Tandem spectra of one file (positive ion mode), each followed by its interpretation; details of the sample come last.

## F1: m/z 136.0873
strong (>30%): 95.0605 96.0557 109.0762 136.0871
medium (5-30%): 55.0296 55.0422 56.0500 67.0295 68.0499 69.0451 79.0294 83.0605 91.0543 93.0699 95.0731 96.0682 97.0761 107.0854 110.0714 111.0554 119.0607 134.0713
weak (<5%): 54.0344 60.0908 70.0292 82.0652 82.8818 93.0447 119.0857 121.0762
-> Best ion formula, uncertain: C7H10N3+. Estimated probability 0.82. RT 419 s.
Fragment ions: 54.0344: C3H4N+ | 55.0296: C2H3N2+ | 56.0500: C3H6N+ | 67.0295: C3H3N2+ | 68.0499: C4H6N+ | 69.0451: C3H5N2+ | 79.0294: C4H3N2+ | 82.0652: C5H8N+ | 83.0605: C4H7N2+ | 93.0447: C5H5N2+ | 95.0605: C5H7N2+ | 96.0557: C4H6N3+ | 97.0761: C5H9N2+ | 109.0762: C6H9N2+ | 110.0714: C5H8N3+ | 119.0607: C7H7N2+ | 136.0871: precursor

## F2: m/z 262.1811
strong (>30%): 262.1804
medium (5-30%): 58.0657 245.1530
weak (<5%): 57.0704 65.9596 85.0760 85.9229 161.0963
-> Composition C16H24NO2+; not identified further. Estimated probability 0.97. RT 424 s.
Fragment ions: 57.0704: C4H9+ | 58.0657: C3H8N+ | 161.0963: C11H13O+ | 245.1530: C16H21O2+ | 262.1804: precursor

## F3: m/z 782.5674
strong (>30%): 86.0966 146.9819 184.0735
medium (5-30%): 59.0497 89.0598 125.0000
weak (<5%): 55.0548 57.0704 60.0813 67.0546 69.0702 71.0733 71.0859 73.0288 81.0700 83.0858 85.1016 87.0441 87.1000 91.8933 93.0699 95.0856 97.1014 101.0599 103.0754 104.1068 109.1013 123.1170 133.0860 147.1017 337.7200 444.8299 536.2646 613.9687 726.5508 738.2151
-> Composition C42H82NNaO8P+; not identified further. Class: Glycerophospholipids. Estimated probability 0.95. RT 417 s.
Fragment ions: 57.0704: C4H9+ | 59.0497: C3H7O+ | 81.0700: C6H9+ | 86.0966: C5H12N+ | 95.0856: C7H11+ | 146.9819: C2H5NaO4P+

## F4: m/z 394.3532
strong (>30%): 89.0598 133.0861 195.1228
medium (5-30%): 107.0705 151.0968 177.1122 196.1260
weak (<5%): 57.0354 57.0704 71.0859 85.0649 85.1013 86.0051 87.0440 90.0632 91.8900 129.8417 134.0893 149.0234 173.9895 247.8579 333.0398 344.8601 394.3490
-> C21H48NO5+; most likely C21H44O5 as [M+NH4]+. No structure assigned. Class: Organooxygen compounds. Estimated probability 0.98. RT 377 s.
Fragment ions: 57.0704: C4H9+ | 85.1013: C6H13+ | 107.0705: C4H11O3+ | 151.0968: C6H15O4+ | 195.1228: C8H19O5+ | 394.3490: precursor
Chance of each structure for C21H44O5 [M+NH4]+: 2-[2-[2-(2-tridecoxyethoxy)ethoxy]ethoxy]ethanol, CCCCCCCCCCCCCOCCOCCOCCOCCO 13% | 2-[2-[2-(2-tridecan-7-yloxyethoxy)ethoxy]ethoxy]ethanol, CCCCCCC(CCCCCC)OCCOCCOCCOCCO 6% | CCCCCCCCCCCC(C)OCCOCCOCCOCCO (in silico) 4% | other 77%

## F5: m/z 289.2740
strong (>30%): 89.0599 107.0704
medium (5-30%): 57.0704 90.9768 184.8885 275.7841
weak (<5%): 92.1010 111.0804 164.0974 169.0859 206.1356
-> C17H37O3+; most likely C17H36O3 as [M+H]+. No structure assigned. Estimated probability 0.95. RT 372 s.
Fragment ions: 57.0704: C4H9+ | 107.0704: C4H11O3+ | 111.0804: C7H11O+
Chance of each structure for C17H36O3 [M+H]+: 2-(2-tridecoxyethoxy)ethanol, CCCCCCCCCCCCCOCCOCCO 41% | 2-[2-(11-methyldodecoxy)ethoxy]ethanol, CC(C)CCCCCCCCCCOCCOCCO 4% | other 55%

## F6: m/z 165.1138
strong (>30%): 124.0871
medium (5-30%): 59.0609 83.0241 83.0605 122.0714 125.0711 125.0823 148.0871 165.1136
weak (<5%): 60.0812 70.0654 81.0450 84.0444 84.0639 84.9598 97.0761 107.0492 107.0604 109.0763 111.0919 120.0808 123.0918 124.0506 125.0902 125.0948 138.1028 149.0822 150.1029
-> Composition C8H13N4+; not identified further. Estimated probability 1.00. RT 417 s.
Fragment ions: 59.0609: C2H7N2+ | 83.0605: C4H7N2+ | 107.0604: C6H7N2+ | 122.0714: C6H8N3+ | 124.0871: C6H10N3+ | 125.0823: C5H9N4+ | 148.0871: C8H10N3+ | 165.1136: precursor

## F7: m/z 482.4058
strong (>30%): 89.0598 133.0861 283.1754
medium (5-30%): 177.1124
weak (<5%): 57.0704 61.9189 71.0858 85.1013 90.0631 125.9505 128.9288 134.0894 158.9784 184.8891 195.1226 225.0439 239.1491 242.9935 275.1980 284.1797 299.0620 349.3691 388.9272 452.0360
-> C25H56NO7+; most likely C25H52O7 as [M+NH4]+. No structure assigned. Class: Organooxygen compounds. Estimated probability 0.91. RT 372 s.
Fragment ions: 283.1754: C12H27O7+
Chance of each structure for C25H52O7 [M+NH4]+: CCCCCCCCCCCCCOCCOCCOCCOCCOCCOCCO 28% | CCCCCCCCCCCC(C)OCCOCCOCCOCCOCCOCCO (in silico) 6% | other 66%

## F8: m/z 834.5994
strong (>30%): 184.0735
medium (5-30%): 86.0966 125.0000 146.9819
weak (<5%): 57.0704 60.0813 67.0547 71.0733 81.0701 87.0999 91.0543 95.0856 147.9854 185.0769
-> [M+H]+ of PC 40:6, C48H84NO8P. Estimated probability 0.98. RT 408 s.
Fragment ions: 86.0966: C5H12N+ | 125.0000: C2H6O4P+ | 184.0735: C5H15NO4P+

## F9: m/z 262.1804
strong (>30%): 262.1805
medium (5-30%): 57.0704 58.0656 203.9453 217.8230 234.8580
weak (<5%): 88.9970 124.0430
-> Composition C16H24NO2+; not identified further. Estimated probability 0.95. RT 401 s.
Fragment ions: 57.0704: C4H9+ | 58.0656: C3H8N+ | 262.1805: precursor
Chance of each structure for C16H25NO3 [M+H-H2O]+: Axomadol, COc1cccc(C2(O)CC(O)CCC2CN(C)C)c1 28% | other 72%

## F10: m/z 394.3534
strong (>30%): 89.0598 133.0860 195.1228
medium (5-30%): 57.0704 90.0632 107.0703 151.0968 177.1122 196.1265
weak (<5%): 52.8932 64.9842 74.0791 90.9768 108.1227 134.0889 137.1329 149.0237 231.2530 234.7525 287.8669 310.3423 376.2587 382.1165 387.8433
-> C21H48NO5+; most likely C21H44O5 as [M+NH4]+. No structure assigned. Class: Organooxygen compounds. Estimated probability 0.97. RT 398 s.
Fragment ions: 57.0704: C4H9+ | 107.0703: C4H11O3+ | 151.0968: C6H15O4+ | 195.1228: C8H19O5+
Chance of each structure for C21H44O5 [M+NH4]+: 2-[2-[2-(2-tridecoxyethoxy)ethoxy]ethoxy]ethanol, CCCCCCCCCCCCCOCCOCCOCCOCCO 13% | 2-[2-[2-(2-tridecan-7-yloxyethoxy)ethoxy]ethoxy]ethanol, CCCCCCC(CCCCCC)OCCOCCOCCOCCO 6% | CCCCCCCCCCCC(C)OCCOCCOCCOCCO (in silico) 4% | other 77%

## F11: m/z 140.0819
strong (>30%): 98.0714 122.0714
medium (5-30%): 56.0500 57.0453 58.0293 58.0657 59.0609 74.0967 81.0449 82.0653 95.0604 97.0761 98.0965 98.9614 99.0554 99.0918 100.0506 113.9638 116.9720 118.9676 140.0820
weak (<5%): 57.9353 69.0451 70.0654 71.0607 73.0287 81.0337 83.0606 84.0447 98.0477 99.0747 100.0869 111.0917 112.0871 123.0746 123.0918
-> Composition C6H10N3O+; not identified further. Estimated probability 0.99. RT 424 s.
Fragment ions: 56.0500: C3H6N+ | 57.0453: C2H5N2+ | 58.0293: C2H4NO+ | 58.0657: C3H8N+ | 59.0609: C2H7N2+ | 69.0451: C3H5N2+ | 81.0449: C4H5N2+ | 82.0653: C5H8N+ | 95.0604: C5H7N2+ | 97.0761: C5H9N2+ | 98.0714: C4H8N3+ | 99.0554: C4H7N2O+ | 100.0506: C3H6N3O+ | 122.0714: C6H8N3+ | 140.0820: precursor

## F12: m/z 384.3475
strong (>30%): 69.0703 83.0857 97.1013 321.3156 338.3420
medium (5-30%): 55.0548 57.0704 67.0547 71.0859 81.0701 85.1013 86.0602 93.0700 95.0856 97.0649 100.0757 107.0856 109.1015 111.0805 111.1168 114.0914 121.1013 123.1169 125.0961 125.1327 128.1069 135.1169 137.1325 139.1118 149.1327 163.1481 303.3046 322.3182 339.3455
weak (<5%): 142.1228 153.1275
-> C23H46NO3+; most likely C23H45NO3 as [M+H]+. No structure assigned. Estimated probability 0.94. RT 411 s.
Fragment ions: 55.0548: C4H7+ | 57.0704: C4H9+ | 67.0547: C5H7+ | 69.0703: C5H9+ | 71.0859: C5H11+ | 81.0701: C6H9+ | 83.0857: C6H11+ | 85.1013: C6H13+ | 86.0602: C4H8NO+ | 93.0700: C7H9+ | 95.0856: C7H11+ | 97.0649: C6H9O+ | 97.1013: C7H13+ | 100.0757: C5H10NO+ | 107.0856: C8H11+ | 109.1015: C8H13+ | 111.0805: C7H11O+ | 111.1168: C8H15+ | 114.0914: C6H12NO+ | 121.1013: C9H13+ | 123.1169: C9H15+ | 125.0961: C8H13O+ | 125.1327: C9H17+ | 128.1069: C7H14NO+ | 135.1169: C10H15+ | 137.1325: C10H17+ | 139.1118: C9H15O+ | 142.1228: C8H16NO+ | 149.1327: C11H17+ | 153.1275: C10H17O+ | 163.1481: C12H19+ | 303.3046: C22H39+ | 321.3156: C22H41O+ | 338.3420: C22H44NO+
Chance of each structure for C23H45NO3 [M+H]+: 23-amino-23-oxotricosanoic acid, NC(=O)CCCCCCCCCCCCCCCCCCCCCC(=O)O 14% | other 86%

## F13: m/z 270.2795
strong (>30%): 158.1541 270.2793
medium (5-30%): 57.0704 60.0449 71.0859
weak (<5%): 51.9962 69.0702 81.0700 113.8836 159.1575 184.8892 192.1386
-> C17H36NO+; most likely C17H35NO as [M+H]+. No structure assigned. Estimated probability 0.95. RT 389 s.
Fragment ions: 57.0704: C4H9+ | 60.0449: C2H6NO+ | 69.0702: C5H9+ | 71.0859: C5H11+ | 81.0700: C6H9+ | 158.1541: C9H20NO+ | 270.2793: precursor
Chance of each structure for C17H35NO [M+H]+: N,N-bis(2-ethylhexyl)formamide, CCCCC(CC)CN(C=O)CC(CC)CCCC 28% | N,N-dioctylformamide, CCCCCCCCN(C=O)CCCCCCCC 6% | N-octylnonanamide, CCCCCCCCNC(=O)CCCCCCCC 4% | other 62%

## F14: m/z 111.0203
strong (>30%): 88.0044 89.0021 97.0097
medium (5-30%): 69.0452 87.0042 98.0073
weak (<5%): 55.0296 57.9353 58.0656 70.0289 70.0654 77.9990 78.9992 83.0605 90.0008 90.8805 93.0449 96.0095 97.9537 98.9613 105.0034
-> No confident match or formula. RT 379 s.

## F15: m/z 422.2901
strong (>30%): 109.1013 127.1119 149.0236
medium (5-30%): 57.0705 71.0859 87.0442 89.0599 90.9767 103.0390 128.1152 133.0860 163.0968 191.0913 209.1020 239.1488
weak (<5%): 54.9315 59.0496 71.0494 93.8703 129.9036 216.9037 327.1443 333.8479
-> Composition C24H40NO5+; not identified further. Estimated probability 0.94. RT 383 s.
Fragment ions: 57.0705: C4H9+ | 71.0494: C4H7O+ | 71.0859: C5H11+ | 87.0442: C4H7O2+ | 103.0390: C4H7O3+ | 109.1013: C8H13+ | 127.1119: C8H15O+ | 149.0236: C8H5O3+ | 163.0968: C7H15O4+ | 191.0913: C8H15O5+
Chance of each structure for C24H36O5 [M+NH4]+: CCCCC(CC)COC(=O)c1ccccc1C(=O)OCC(CC)CCC(C)=O (in silico) 11% | other 89%

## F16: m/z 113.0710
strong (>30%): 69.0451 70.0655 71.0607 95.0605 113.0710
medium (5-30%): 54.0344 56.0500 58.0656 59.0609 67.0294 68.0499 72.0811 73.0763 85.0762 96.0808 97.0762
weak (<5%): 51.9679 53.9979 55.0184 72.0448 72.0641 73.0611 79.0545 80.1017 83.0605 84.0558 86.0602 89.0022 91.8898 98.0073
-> Composition C5H9N2O+; not identified further. Estimated probability 1.00. RT 421 s.
Fragment ions: 54.0344: C3H4N+ | 56.0500: C3H6N+ | 58.0656: C3H8N+ | 59.0609: C2H7N2+ | 67.0294: C3H3N2+ | 68.0499: C4H6N+ | 69.0451: C3H5N2+ | 70.0655: C4H8N+ | 71.0607: C3H7N2+ | 72.0448: C3H6NO+ | 83.0605: C4H7N2+ | 85.0762: C4H9N2+ | 86.0602: C4H8NO+ | 95.0605: C5H7N2+ | 113.0710: precursor

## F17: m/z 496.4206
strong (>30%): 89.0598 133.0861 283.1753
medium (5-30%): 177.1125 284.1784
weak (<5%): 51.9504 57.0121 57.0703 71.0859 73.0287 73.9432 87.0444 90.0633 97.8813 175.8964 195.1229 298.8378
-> C26H58NO7+; most likely C26H54O7 as [M+NH4]+. No structure assigned. Class: Organooxygen compounds. Estimated probability 0.90. RT 382 s.
Fragment ions: 71.0859: C5H11+ | 195.1229: C8H19O5+ | 283.1753: C12H27O7+
Chance of each structure for C26H54O7 [M+NH4]+: 3,6,9,12,15,18-Hexaoxadotriacontan-1-ol, CCCCCCCCCCCCCCOCCOCCOCCOCCOCCOCCO 30% | CCCCCCCCCCCCC(C)OCCOCCOCCOCCOCCOCCO (in silico) 7% | other 63%

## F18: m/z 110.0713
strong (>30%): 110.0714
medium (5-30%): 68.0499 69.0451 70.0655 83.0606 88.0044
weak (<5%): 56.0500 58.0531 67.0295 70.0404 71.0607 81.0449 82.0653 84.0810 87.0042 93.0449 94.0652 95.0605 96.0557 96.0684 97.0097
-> Composition C5H8N3+; not identified further. Estimated probability 1.00. RT 422 s.
Fragment ions: 56.0500: C3H6N+ | 68.0499: C4H6N+ | 69.0451: C3H5N2+ | 70.0655: C4H8N+ | 81.0449: C4H5N2+ | 83.0606: C4H7N2+ | 93.0449: C5H5N2+ | 96.0557: C4H6N3+ | 110.0714: precursor

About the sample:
Acquired on: Q Exactive
This injection: run type: blank; method: C18 positive mode DDA Q Exactive
Study: Maternal Infant Mouse Antibiotics
Keywords: antibiotics, milk
